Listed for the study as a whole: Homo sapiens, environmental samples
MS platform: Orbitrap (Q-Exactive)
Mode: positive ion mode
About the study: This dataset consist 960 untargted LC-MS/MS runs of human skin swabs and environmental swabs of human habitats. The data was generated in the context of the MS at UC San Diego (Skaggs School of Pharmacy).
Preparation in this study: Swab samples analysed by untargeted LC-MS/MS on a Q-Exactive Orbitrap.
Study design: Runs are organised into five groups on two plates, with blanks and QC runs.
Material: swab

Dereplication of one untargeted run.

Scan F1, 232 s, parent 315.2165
{"mz": 83.0497, "i": 11} C5H7O+
{"mz": 83.0861, "i": 48} C6H11+
{"mz": 84.0894, "i": 4}
{"mz": 101.0601, "i": 39} C5H9O2+
{"mz": 101.0965, "i": 5} C6H13O+
{"mz": 111.0443, "i": 70} C6H7O2+
{"mz": 112.0476, "i": 5}
{"mz": 129.0547, "i": 54} C6H9O3+
{"mz": 130.0579, "i": 4}
{"mz": 141.0911, "i": 5} C8H13O2+
{"mz": 147.0651, "i": 30} C6H11O4+
{"mz": 211.1327, "i": 11} C12H19O3+
{"mz": 229.1428, "i": 4} C12H21O4+ loss of C5H10O
{"mz": 315.2162, "i": 100} C17H31O5+ precursor
Result: Ion formula C17H31O5+; adduct and structure open. Confidence 0.95.

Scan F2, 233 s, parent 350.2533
{"mz": 83.0497, "i": 6} C5H7O+
{"mz": 83.0860, "i": 53} C6H11+
{"mz": 101.0600, "i": 36} C5H9O2+
{"mz": 101.0964, "i": 7} C6H13O+
{"mz": 111.0443, "i": 54} C6H7O2+
{"mz": 129.0546, "i": 70} C6H9O3+
{"mz": 141.0908, "i": 12} C8H13O2+
{"mz": 147.0650, "i": 57} C6H11O4+
{"mz": 211.1326, "i": 36}
{"mz": 215.1274, "i": 32}
{"mz": 229.1431, "i": 34}
{"mz": 230.1464, "i": 6}
{"mz": 315.2163, "i": 100} C17H31O5+ loss of H2O + NH3
{"mz": 316.2196, "i": 24}
Result: Likely formula C17H32O6 ([M+NH4]+, ion C17H36NO6+). Likely class: Fatty Acyls. Confidence 0.99.

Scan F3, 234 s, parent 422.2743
{"mz": 81.0704, "i": 22} C6H9+
{"mz": 83.0861, "i": 22} C6H11+
{"mz": 97.1016, "i": 41} C7H13+
{"mz": 107.0858, "i": 27} C8H11+
{"mz": 123.1170, "i": 52} C9H15+
{"mz": 125.0961, "i": 79}
{"mz": 189.1120, "i": 66} C9H17O4+
{"mz": 217.1431, "i": 32} C11H21O4+
{"mz": 227.1273, "i": 38} C12H19O4+
{"mz": 245.1378, "i": 47} C12H21O5+
{"mz": 332.2212, "i": 35} C20H30NO3+ loss of H10O5
{"mz": 369.2271, "i": 23} C20H33O6+ loss of 2 H2O + NH3
{"mz": 387.2375, "i": 100} C20H35O7+ loss of H2O + NH3
{"mz": 388.2410, "i": 32}
Result: Ion formula C20H40NO8+; adduct and structure open. Confidence 0.99.

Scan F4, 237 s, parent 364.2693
{"mz": 83.0861, "i": 100} C6H11+
{"mz": 84.0893, "i": 10}
{"mz": 101.0601, "i": 50} C5H9O2+
{"mz": 101.0964, "i": 14} C6H13O+
{"mz": 111.0443, "i": 73} C6H7O2+
{"mz": 115.0756, "i": 18} C6H11O2+
{"mz": 129.0547, "i": 98} C6H9O3+
{"mz": 141.0909, "i": 23} C8H13O2+
{"mz": 147.0651, "i": 88} C6H11O4+
{"mz": 211.1327, "i": 76}
{"mz": 212.1360, "i": 11}
{"mz": 229.1432, "i": 87}
{"mz": 230.1465, "i": 16}
{"mz": 347.2431, "i": 29} C18H35O6+ loss of NH3
Result: Likely formula C18H34O6 ([M+NH4]+, ion C18H38NO6+). Confidence 1.00.
Structure candidates for C18H34O6 [M+NH4]+, most likely first: bis(6-hydroxyhexyl) hexanedioate, O=C(CCCCC(=O)OCCCCCCO)OCCCCCCO (26%); other (74%)

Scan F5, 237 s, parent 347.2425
{"mz": 83.0496, "i": 8} C5H7O+
{"mz": 83.0861, "i": 98} C6H11+
{"mz": 101.0601, "i": 56} C5H9O2+
{"mz": 101.0964, "i": 11} C6H13O+
{"mz": 111.0443, "i": 89} C6H7O2+
{"mz": 115.0755, "i": 26} C6H11O2+
{"mz": 129.0547, "i": 100} C6H9O3+
{"mz": 130.0579, "i": 8}
{"mz": 141.0909, "i": 20} C8H13O2+
{"mz": 147.0650, "i": 51} C6H11O4+
{"mz": 211.1326, "i": 62}
{"mz": 212.1361, "i": 10}
{"mz": 229.1432, "i": 45} C12H21O4+
{"mz": 230.1465, "i": 8}
Result: Likely formula C18H34O6 ([M+H]+, ion C18H35O6+). Likely class: Fatty Acyls. Confidence 0.98.
Structure candidates for C18H34O6 [M+H]+, most likely first: bis(6-hydroxyhexyl) hexanedioate, O=C(CCCCC(=O)OCCCCCCO)OCCCCCCO (21%); other (79%)

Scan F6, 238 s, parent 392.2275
{"mz": 83.0861, "i": 50} C6H11+
{"mz": 101.0601, "i": 44} C5H9O2+
{"mz": 101.0964, "i": 9} C6H13O+
{"mz": 111.0443, "i": 87} C6H7O2+
{"mz": 129.0547, "i": 90} C6H9O3+
{"mz": 141.0909, "i": 13} C8H13O2+
{"mz": 147.0651, "i": 38} C6H11O4+
{"mz": 211.1326, "i": 56} C12H19O3+
{"mz": 212.1361, "i": 9}
{"mz": 229.1432, "i": 100} C12H21O4+
{"mz": 230.1466, "i": 16}
{"mz": 247.1538, "i": 10} C12H23O5+
{"mz": 339.1798, "i": 18} C18H27O6+ loss of 2 H2O + NH3
{"mz": 357.1903, "i": 22} C18H29O7+ loss of H2O + NH3
Result: Likely formula C18H30O8 ([M+NH4]+, ion C18H34NO8+). Confidence 1.00.
Structure candidates for C18H30O8 [M+NH4]+, most likely first: 6-[6-(5-carboxypentanoyloxy)hexoxy]-6-oxohexanoic acid, O=C(O)CCCCC(=O)OCCCCCCOC(=O)CCCCC(=O)O (16%); 6-[4-(5-carboxypentanoyloxy)hexoxy]-6-oxohexanoic acid, CCC(CCCOC(=O)CCCCC(=O)O)OC(=O)CCCCC(=O)O (4%); CC(CCCOC(=O)CCCCC(=O)O)COC(=O)CCCCC(=O)O (4%); 6-[5-(5-carboxypentanoyloxy)hexoxy]-6-oxohexanoic acid, CC(CCCCOC(=O)CCCCC(=O)O)OC(=O)CCCCC(=O)O (4%); CC(CCOC(=O)CCCCC(=O)O)CCOC(=O)CCCCC(=O)O (3%); other (69%)

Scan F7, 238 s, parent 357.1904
{"mz": 83.0497, "i": 12} C5H7O+
{"mz": 83.0861, "i": 53} C6H11+
{"mz": 101.0601, "i": 59} C5H9O2+
{"mz": 101.0964, "i": 6} C6H13O+
{"mz": 111.0443, "i": 100} C6H7O2+
{"mz": 112.0476, "i": 7}
{"mz": 129.0547, "i": 79} C6H9O3+
{"mz": 130.0580, "i": 6}
{"mz": 141.0909, "i": 10} C8H13O2+
{"mz": 147.0651, "i": 30} C6H11O4+
{"mz": 211.1327, "i": 31} C12H19O3+
{"mz": 212.1362, "i": 5}
{"mz": 229.1432, "i": 15} C12H21O4+
Result: Ion formula C18H29O7+; adduct and structure open. Confidence 0.94.

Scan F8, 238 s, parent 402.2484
{"mz": 128.1071, "i": 57} C7H14NO+
{"mz": 129.1104, "i": 5}
{"mz": 156.1019, "i": 100} C8H14NO2+
{"mz": 157.1053, "i": 10}
{"mz": 274.2009, "i": 5} C14H28NO4+
{"mz": 384.2377, "i": 6} C20H34NO6+ loss of H2O
Result: Tentative composition C20H36NO7+. Confidence 0.65.

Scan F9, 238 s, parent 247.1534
{"mz": 83.0497, "i": 9} C5H7O+
{"mz": 83.0861, "i": 100} C6H11+
{"mz": 84.0894, "i": 8}
{"mz": 101.0601, "i": 60} C5H9O2+
{"mz": 101.0964, "i": 16} C6H13O+
{"mz": 111.0443, "i": 62} C6H7O2+
{"mz": 124.0871, "i": 14}
{"mz": 129.0547, "i": 74} C6H9O3+
{"mz": 141.0909, "i": 10} C8H13O2+
{"mz": 147.0651, "i": 67} C6H11O4+
{"mz": 203.0224, "i": 10}
{"mz": 207.0777, "i": 7}
{"mz": 211.1327, "i": 26} C12H19O3+ loss of 2 H2O
{"mz": 229.1426, "i": 14}
Result: Ion formula C12H23O5+; adduct and structure open. Confidence 1.00.

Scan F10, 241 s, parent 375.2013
{"mz": 83.0496, "i": 11} C5H7O+
{"mz": 83.0861, "i": 61} C6H11+
{"mz": 101.0601, "i": 53} C5H9O2+
{"mz": 101.0965, "i": 8} C6H13O+
{"mz": 111.0443, "i": 100} C6H7O2+
{"mz": 129.0547, "i": 91} C6H9O3+
{"mz": 130.0580, "i": 7}
{"mz": 141.0909, "i": 13} C8H13O2+
{"mz": 147.0651, "i": 40} C6H11O4+
{"mz": 211.1327, "i": 49} C12H19O3+
{"mz": 212.1361, "i": 8}
{"mz": 229.1433, "i": 54} C12H21O4+
{"mz": 230.1468, "i": 9}
{"mz": 339.1801, "i": 8} C18H27O6+ loss of 2 H2O
Result: Tentative composition C18H31O8+. Confidence 0.82.

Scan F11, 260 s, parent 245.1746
{"mz": 81.0704, "i": 46} C6H9+
{"mz": 83.0861, "i": 50} C6H11+
{"mz": 93.0703, "i": 20} C7H9+
{"mz": 95.0860, "i": 40} C7H11+
{"mz": 97.0652, "i": 20} C6H9O+
{"mz": 97.1016, "i": 46} C7H13+
{"mz": 107.0858, "i": 42} C8H11+
{"mz": 121.1014, "i": 28} C9H13+
{"mz": 124.0871, "i": 36}
{"mz": 125.0962, "i": 37}
{"mz": 163.1480, "i": 98} C12H19+ loss of CH6O4
{"mz": 173.1324, "i": 43} C13H17+ loss of H8O4
{"mz": 181.1586, "i": 50} C12H21O+ loss of CH2O2 + H2O
{"mz": 245.1742, "i": 100} C13H25O4+ precursor
Result: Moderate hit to Brassylic acid, O=C(O)CCCCCCCCCCCC(=O)O; C13H24O4 as [M+H]+. The formula is firmer than the structure. Lipid shorthand: FA 13:1;O2. Chain, branch and double-bond positions are not determined.

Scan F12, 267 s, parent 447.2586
{"mz": 83.0496, "i": 5} C5H7O+
{"mz": 101.0600, "i": 18} C5H9O2+
{"mz": 111.0443, "i": 40} C6H7O2+
{"mz": 129.0546, "i": 34} C6H9O3+
{"mz": 133.0648, "i": 4} C9H9O+
{"mz": 147.0650, "i": 15} C6H11O4+
{"mz": 197.1171, "i": 6} C11H17O3+
{"mz": 215.1276, "i": 100} C11H19O4+
{"mz": 216.1309, "i": 14}
{"mz": 301.2005, "i": 17} C16H29O5+
{"mz": 429.2479, "i": 33} C22H37O8+ loss of H2O
{"mz": 430.2512, "i": 11}
Result: Likely formula C22H38O9 ([M+H]+, ion C22H39O9+). Likely class: Carboxylic acids and derivatives. Confidence 0.95.

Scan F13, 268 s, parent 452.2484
{"mz": 83.0861, "i": 15} C6H11+
{"mz": 97.0652, "i": 12} C6H9O+
{"mz": 115.0756, "i": 100} C6H11O2+
{"mz": 116.0789, "i": 7}
{"mz": 163.1116, "i": 4} C11H15O+
{"mz": 177.0757, "i": 5} C7H13O5+
{"mz": 227.1275, "i": 8} C12H19O4+
{"mz": 259.1536, "i": 5} C13H23O5+
{"mz": 417.2116, "i": 6} C20H33O9+ loss of H2O + NH3
Result: Likely formula C20H34O10 ([M+NH4]+, ion C20H38NO10+). Confidence 0.96.

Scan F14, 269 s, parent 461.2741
{"mz": 83.0496, "i": 7} C5H7O+
{"mz": 83.0860, "i": 30} C6H11+
{"mz": 101.0601, "i": 36} C5H9O2+
{"mz": 111.0443, "i": 70} C6H7O2+
{"mz": 129.0546, "i": 64} C6H9O3+
{"mz": 147.0650, "i": 28} C6H11O4+
{"mz": 211.1326, "i": 20} C12H19O3+
{"mz": 215.1276, "i": 100} C11H19O4+
{"mz": 216.1310, "i": 13}
{"mz": 229.1431, "i": 18} C12H21O4+
{"mz": 315.2161, "i": 28} C17H31O5+
{"mz": 316.2198, "i": 6}
{"mz": 443.2635, "i": 43} C23H39O8+ loss of H2O
{"mz": 444.2668, "i": 14}
Result: Likely formula C23H40O9 ([M+H]+, ion C23H41O9+). Confidence 0.86.

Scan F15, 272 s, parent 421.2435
{"mz": 81.0704, "i": 8} C6H9+
{"mz": 83.0861, "i": 100} C6H11+
{"mz": 84.0894, "i": 7}
{"mz": 97.0652, "i": 14} C6H9O+
{"mz": 101.0965, "i": 46} C6H13O+
{"mz": 115.0756, "i": 97} C6H11O2+
{"mz": 116.0789, "i": 7}
{"mz": 123.1170, "i": 46} C9H15+
{"mz": 163.0965, "i": 7} C7H15O4+
{"mz": 207.0861, "i": 10} C8H15O6+
{"mz": 282.2061, "i": 7}
{"mz": 289.1639, "i": 4} C14H25O6+
{"mz": 348.2529, "i": 19}
{"mz": 349.2566, "i": 5}
Result: C20H37O9+ fits the precursor and fragments; [M+H]+ of C20H36O9. Structure not assigned.

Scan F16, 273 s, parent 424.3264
{"mz": 81.0704, "i": 14} C6H9+
{"mz": 83.0861, "i": 9} C6H11+
{"mz": 97.0652, "i": 7} C6H9O+
{"mz": 99.0808, "i": 39} C6H11O+
{"mz": 101.0965, "i": 15} C6H13O+
{"mz": 115.0756, "i": 30} C6H11O2+
{"mz": 117.0912, "i": 17} C6H13O2+
{"mz": 123.1170, "i": 6} C9H15+
{"mz": 157.1223, "i": 100} C9H17O2+
{"mz": 158.1257, "i": 12}
{"mz": 171.1379, "i": 39} C10H19O2+
{"mz": 175.1329, "i": 8} C9H19O3+
{"mz": 215.1636, "i": 8} C12H23O3+
{"mz": 407.3005, "i": 10} C21H43O7+ loss of NH3
Result: Likely formula C21H42O7 ([M+NH4]+, ion C21H46NO7+). Confidence 0.92.
Structure candidates for C21H42O7 [M+NH4]+, most likely first: C=CCOCC(C)OCC(C)OCC(C)OCC(C)OCC(C)OCC(C)O (17%); C=CCOCCCOCCCOCCCOCCCOCCCOCCCO (in silico) (4%); other (79%)

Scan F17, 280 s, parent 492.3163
{"mz": 83.0861, "i": 66} C6H11+
{"mz": 101.0601, "i": 49} C5H9O2+
{"mz": 111.0443, "i": 98} C6H7O2+
{"mz": 129.0547, "i": 100} C6H9O3+
{"mz": 141.0909, "i": 20} C8H13O2+
{"mz": 147.0651, "i": 41} C6H11O4+
{"mz": 211.1327, "i": 70} C12H19O3+
{"mz": 212.1361, "i": 11}
{"mz": 229.1433, "i": 77} C12H21O4+
{"mz": 230.1465, "i": 12}
{"mz": 357.1905, "i": 11}
{"mz": 439.2684, "i": 12} C24H39O7+ loss of 2 H2O + NH3
{"mz": 457.2791, "i": 36} C24H41O8+ loss of H2O + NH3
{"mz": 458.2825, "i": 13}
Result: Likely formula C24H42O9 ([M+NH4]+, ion C24H46NO9+). Confidence 0.98.
Structure candidates for C24H42O9 [M+NH4]+, most likely first: O=C(O)CCCCC(=O)OCCCCCCOC(=O)CCCCC(=O)OCCCCCCO (in silico) (15%); other (85%)

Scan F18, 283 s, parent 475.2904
{"mz": 83.0497, "i": 10} C5H7O+
{"mz": 83.0861, "i": 76} C6H11+
{"mz": 101.0601, "i": 59} C5H9O2+
{"mz": 111.0444, "i": 100} C6H7O2+
{"mz": 129.0547, "i": 94} C6H9O3+
{"mz": 141.0909, "i": 20} C8H13O2+
{"mz": 147.0652, "i": 52} C6H11O4+
{"mz": 193.1221, "i": 9} C12H17O2+
{"mz": 211.1328, "i": 69} C12H19O3+
{"mz": 212.1361, "i": 10}
{"mz": 229.1433, "i": 67} C12H21O4+
{"mz": 230.1466, "i": 10}
{"mz": 339.1801, "i": 9}
{"mz": 457.2788, "i": 10} C24H41O8+ loss of H2O
Result: Likely formula C24H42O9 ([M+H]+, ion C24H43O9+). Confidence 0.94.
Structure candidates for C24H42O9 [M+H]+, most likely first: O=C(O)CCCCC(=O)OCCCCCCOC(=O)CCCCC(=O)OCCCCCCO (in silico) (12%); other (88%)

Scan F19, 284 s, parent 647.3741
{"mz": 83.0861, "i": 36} C6H11+
{"mz": 101.0601, "i": 24} C5H9O2+
{"mz": 111.0443, "i": 41} C6H7O2+
{"mz": 129.0547, "i": 49} C6H9O3+
{"mz": 143.1178, "i": 43} C7H15N2O+
{"mz": 147.0651, "i": 38} C6H11O4+
{"mz": 211.1327, "i": 22} C12H19O3+
{"mz": 215.1277, "i": 100} C11H19O4+
{"mz": 216.1311, "i": 14}
{"mz": 227.1275, "i": 23} C12H19O4+
{"mz": 229.1433, "i": 48} C12H21O4+
{"mz": 255.1701, "i": 66} C13H23N2O3+
{"mz": 397.2321, "i": 22} C20H33N2O6+
{"mz": 501.3168, "i": 20} C25H45N2O8+
Result: Ion formula C31H55N2O12+; adduct and structure open. This ion alone may not settle the call. Confidence 0.93.

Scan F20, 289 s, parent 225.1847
{"mz": 81.0705, "i": 45} C6H9+
{"mz": 83.0861, "i": 35} C6H11+
{"mz": 95.0860, "i": 58} C7H11+
{"mz": 97.1016, "i": 48} C7H13+
{"mz": 107.0859, "i": 38} C8H11+
{"mz": 109.1015, "i": 61} C8H13+
{"mz": 119.0858, "i": 28} C9H11+
{"mz": 123.1170, "i": 29} C9H15+
{"mz": 125.0963, "i": 25}
{"mz": 133.1012, "i": 45}
{"mz": 147.1168, "i": 25} C11H15+ loss of C3H10O2
{"mz": 165.1638, "i": 26} C12H21+ loss of C2H4O2
{"mz": 189.1637, "i": 100} C14H21+ loss of 2 H2O
{"mz": 207.1743, "i": 61} C14H23O+ loss of H2O
Result: Ion formula C14H25O2+; adduct and structure open. Confidence 1.00.

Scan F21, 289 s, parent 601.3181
{"mz": 81.0704, "i": 18} C6H9+
{"mz": 83.0861, "i": 18} C6H11+
{"mz": 95.0860, "i": 22} C7H11+
{"mz": 97.1016, "i": 32} C7H13+
{"mz": 111.0443, "i": 16} C6H7O2+
{"mz": 123.0806, "i": 48} C8H11O+
{"mz": 125.0962, "i": 55}
{"mz": 128.0707, "i": 31}
{"mz": 153.0909, "i": 26} C9H13O2+
{"mz": 189.1120, "i": 51} C9H17O4+
{"mz": 227.1276, "i": 100} C12H19O4+
{"mz": 397.2220, "i": 28} C21H33O7+
{"mz": 413.2165, "i": 43} C21H33O8+
{"mz": 583.3107, "i": 33} C30H47O11+ loss of H2O
Result: Likely formula C30H48O12 ([M+H]+, ion C30H49O12+). Confidence 0.91.

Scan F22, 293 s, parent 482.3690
{"mz": 81.0705, "i": 13} C6H9+
{"mz": 97.0652, "i": 7} C6H9O+
{"mz": 99.0809, "i": 34} C6H11O+
{"mz": 101.0965, "i": 10} C6H13O+
{"mz": 115.0756, "i": 32} C6H11O2+
{"mz": 117.0912, "i": 17} C6H13O2+
{"mz": 157.1223, "i": 100} C9H17O2+
{"mz": 158.1257, "i": 12}
{"mz": 175.1330, "i": 8} C9H19O3+
{"mz": 185.1536, "i": 4} C11H21O2+
{"mz": 215.1638, "i": 11} C12H23O3+
{"mz": 233.1741, "i": 4} C12H25O4+
{"mz": 447.3474, "i": 5}
{"mz": 465.3440, "i": 7} C24H49O8+ loss of NH3
Result: Likely formula C24H48O8 ([M+NH4]+, ion C24H52NO8+). Confidence 0.93.

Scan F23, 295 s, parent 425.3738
{"mz": 81.0704, "i": 9} C6H9+
{"mz": 84.0813, "i": 100} C5H10N+
{"mz": 85.0845, "i": 6}
{"mz": 123.1170, "i": 53} C9H15+
{"mz": 124.1202, "i": 6}
{"mz": 140.1433, "i": 4} C9H18N+
{"mz": 268.2268, "i": 5} C16H30NO2+
{"mz": 352.2842, "i": 12} C21H38NO3+ loss of C4H11N
{"mz": 408.3471, "i": 9} C25H46NO3+ loss of NH3
{"mz": 425.3734, "i": 88} C25H49N2O3+ precursor
Result: Likely formula C25H48N2O3 ([M+H]+, ion C25H49N2O3+). Confidence 0.96.
Structure candidates for C25H48N2O3 [M+H]+, most likely first: CC1(C)CC(NC(=O)CCCCCCCCCCCCCCC(=O)O)CC(C)(C)N1 (in silico) (7%); CCCCCCCCCCCCC(CC(=O)O)C(=O)NC1CC(C)(C)NC(C)(C)C1 (4%); other (89%)

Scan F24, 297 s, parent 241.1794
{"mz": 79.0548, "i": 15} C6H7+
{"mz": 81.0704, "i": 23} C6H9+
{"mz": 93.0703, "i": 41} C7H9+
{"mz": 95.0859, "i": 37} C7H11+
{"mz": 97.0652, "i": 26} C6H9O+
{"mz": 107.0858, "i": 25} C8H11+
{"mz": 109.1014, "i": 24} C8H13+
{"mz": 121.1013, "i": 75} C9H13+
{"mz": 127.1118, "i": 27}
{"mz": 135.1168, "i": 31} C10H15+
{"mz": 177.1636, "i": 100} C13H21+ loss of CH2O2 + H2O
{"mz": 178.1669, "i": 18}
{"mz": 187.1480, "i": 23} C14H19+ loss of 3 H2O
{"mz": 205.1586, "i": 21} C14H21O+ loss of 2 H2O
Result: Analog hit: Brassylic acid | O=C(O)CCCCCCCCCCCC(=O)O | [M+H-H2O]+ | delta +14.0157 | +CH2. That gives C14H25O3+. Treat the relationship as a lead only.

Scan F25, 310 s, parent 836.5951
{"mz": 85.1017, "i": 18} C6H13+
{"mz": 87.0446, "i": 17} C4H7O2+
{"mz": 89.0602, "i": 100} C4H9O2+
{"mz": 90.0635, "i": 4}
{"mz": 117.0912, "i": 7} C6H13O2+
{"mz": 131.0703, "i": 5} C6H11O3+
{"mz": 133.0860, "i": 57}
{"mz": 177.1120, "i": 16} C8H17O4+
Result: Likely formula C40H82O16 ([M+NH4]+, ion C40H86NO16+). Confidence 0.99.
Structure candidates for C40H82O16 [M+NH4]+, most likely first: CCCCCCCCCCOCCOCCOCCOCCOCCOCCOCCOCCOCCOCCOCCOCCOCCOCCOCCO (43%); other (57%)

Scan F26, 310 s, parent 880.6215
{"mz": 85.1017, "i": 19} C6H13+
{"mz": 87.0446, "i": 20} C4H7O2+
{"mz": 89.0602, "i": 100} C4H9O2+
{"mz": 90.0635, "i": 4}
{"mz": 117.0912, "i": 9} C6H13O2+
{"mz": 131.0704, "i": 5} C6H11O3+
{"mz": 133.0860, "i": 59}
{"mz": 134.0893, "i": 4}
{"mz": 177.1120, "i": 17} C8H17O4+
{"mz": 221.1380, "i": 4} C10H21O5+
Result: Likely formula C42H86O17 ([M+NH4]+, ion C42H90NO17+). Confidence 0.95.
Structure candidates for C42H86O17 [M+NH4]+, most likely first: CCCCCCCCCCOCCOCCOCCOCCOCCOCCOCCOCCOCCOCCOCCOCCOCCOCCOCCOCCO (30%); other (70%)

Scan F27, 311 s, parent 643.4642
{"mz": 85.1017, "i": 17} C6H13+
{"mz": 87.0446, "i": 12} C4H7O2+
{"mz": 89.0602, "i": 100} C4H9O2+
{"mz": 90.0634, "i": 4}
{"mz": 117.0912, "i": 5} C6H13O2+
{"mz": 133.0860, "i": 52}
{"mz": 177.1120, "i": 12} C8H17O4+
Result: Ion formula C32H67O12+; adduct and structure open. Confidence 0.98.

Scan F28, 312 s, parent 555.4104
{"mz": 85.1017, "i": 17} C6H13+
{"mz": 87.0446, "i": 7} C4H7O2+
{"mz": 89.0602, "i": 100} C4H9O2+
{"mz": 90.0634, "i": 4}
{"mz": 133.0859, "i": 58}
{"mz": 134.0892, "i": 5}
{"mz": 177.1120, "i": 14} C8H17O4+
Result: Ion formula C28H59O10+; adduct and structure open. Confidence 1.00.

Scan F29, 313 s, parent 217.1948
{"mz": 81.0704, "i": 14} C6H9+
{"mz": 91.0547, "i": 12} C7H7+
{"mz": 93.0704, "i": 12} C7H9+
{"mz": 95.0860, "i": 17} C7H11+
{"mz": 105.0702, "i": 15} C8H9+
{"mz": 109.1015, "i": 12} C8H13+
{"mz": 119.0857, "i": 26} C9H11+ loss of C7H14
{"mz": 121.1013, "i": 23} C9H13+ loss of C7H12
{"mz": 133.1012, "i": 33}
{"mz": 135.1169, "i": 23} C10H15+ loss of C6H10
{"mz": 147.1168, "i": 30} C11H15+ loss of C5H10
{"mz": 161.1324, "i": 27} C12H17+ loss of C4H8
{"mz": 175.1481, "i": 12} C13H19+ loss of C3H6
{"mz": 217.1950, "i": 100} C16H25+ precursor
Result: Ion formula C16H25+; adduct and structure open. Confidence 1.00.

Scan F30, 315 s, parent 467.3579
{"mz": 85.1017, "i": 15} C6H13+
{"mz": 89.0602, "i": 100} C4H9O2+
{"mz": 90.0635, "i": 5}
{"mz": 133.0860, "i": 54}
{"mz": 134.0892, "i": 4}
{"mz": 177.1121, "i": 12} C8H17O4+
{"mz": 327.2010, "i": 6} C14H31O8+
Result: Likely formula C24H50O8 ([M+H]+, ion C24H51O8+). Likely class: Organooxygen compounds. Confidence 0.99.
Structure candidates for C24H50O8 [M+H]+, most likely first: CCCCCCCCCCOCCOCCOCCOCCOCCOCCOCCO (47%); other (53%)

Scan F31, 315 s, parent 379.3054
{"mz": 85.1017, "i": 15} C6H13+
{"mz": 89.0602, "i": 100} C4H9O2+
{"mz": 90.0635, "i": 5}
{"mz": 133.0860, "i": 57}
{"mz": 134.0893, "i": 4}
{"mz": 151.0965, "i": 5} C6H15O4+
{"mz": 177.1120, "i": 8} C8H17O4+
{"mz": 195.1226, "i": 4} C8H19O5+
{"mz": 239.1487, "i": 24} C10H23O6+
{"mz": 240.1519, "i": 4}
Result: Likely formula C20H42O6 ([M+H]+, ion C20H43O6+). Confidence 0.98.
Structure candidates for C20H42O6 [M+H]+, most likely first: 2-[2-[2-[2-(2-decoxyethoxy)ethoxy]ethoxy]ethoxy]ethanol, CCCCCCCCCCOCCOCCOCCOCCOCCO (43%); CCCCCCCCC(C)OCCOCCOCCOCCOCCO (17%); CCCCCCC(C)CCOCCOCCOCCOCCOCCO (4%); other (36%)

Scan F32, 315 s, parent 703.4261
{"mz": 83.0861, "i": 73} C6H11+
{"mz": 89.0602, "i": 69} C4H9O2+
{"mz": 101.0601, "i": 46} C5H9O2+
{"mz": 111.0443, "i": 100} C6H7O2+
{"mz": 129.0547, "i": 97} C6H9O3+
{"mz": 133.0860, "i": 43}
{"mz": 141.0909, "i": 21} C8H13O2+
{"mz": 147.0651, "i": 52} C6H11O4+
{"mz": 177.1122, "i": 15} C8H17O4+
{"mz": 193.1223, "i": 13} C12H17O2+
{"mz": 211.1327, "i": 72} C12H19O3+
{"mz": 229.1432, "i": 65} C12H21O4+
{"mz": 439.2689, "i": 15} C24H39O7+
{"mz": 457.2793, "i": 21} C24H41O8+
Result: Ion formula C36H63O13+; adduct and structure open. This ion alone may not settle the call. Confidence 0.91.

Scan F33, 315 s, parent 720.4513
{"mz": 83.0861, "i": 70} C6H11+
{"mz": 87.0446, "i": 14} C4H7O2+
{"mz": 89.0602, "i": 37} C4H9O2+
{"mz": 101.0601, "i": 41} C5H9O2+
{"mz": 111.0443, "i": 96} C6H7O2+
{"mz": 129.0547, "i": 100} C6H9O3+
{"mz": 133.0859, "i": 22}
{"mz": 141.0909, "i": 22} C8H13O2+
{"mz": 147.0651, "i": 60} C6H11O4+
{"mz": 211.1326, "i": 83} C12H19O3+
{"mz": 229.1433, "i": 77} C12H21O4+
{"mz": 357.1905, "i": 16} C18H29O7+
{"mz": 439.2686, "i": 21} C24H39O7+
{"mz": 457.2791, "i": 40} C24H41O8+
Result: Likely formula C36H62O13 ([M+NH4]+, ion C36H66NO13+). Confidence 0.93.
Structure candidates for C36H62O13 [M+NH4]+, most likely first: O=C(O)CCCCC(=O)OCCCCCCOC(=O)CCCCC(=O)OCCCCCCOC(=O)CCCCC(=O)OCCCCCCO (in silico) (12%); other (88%)
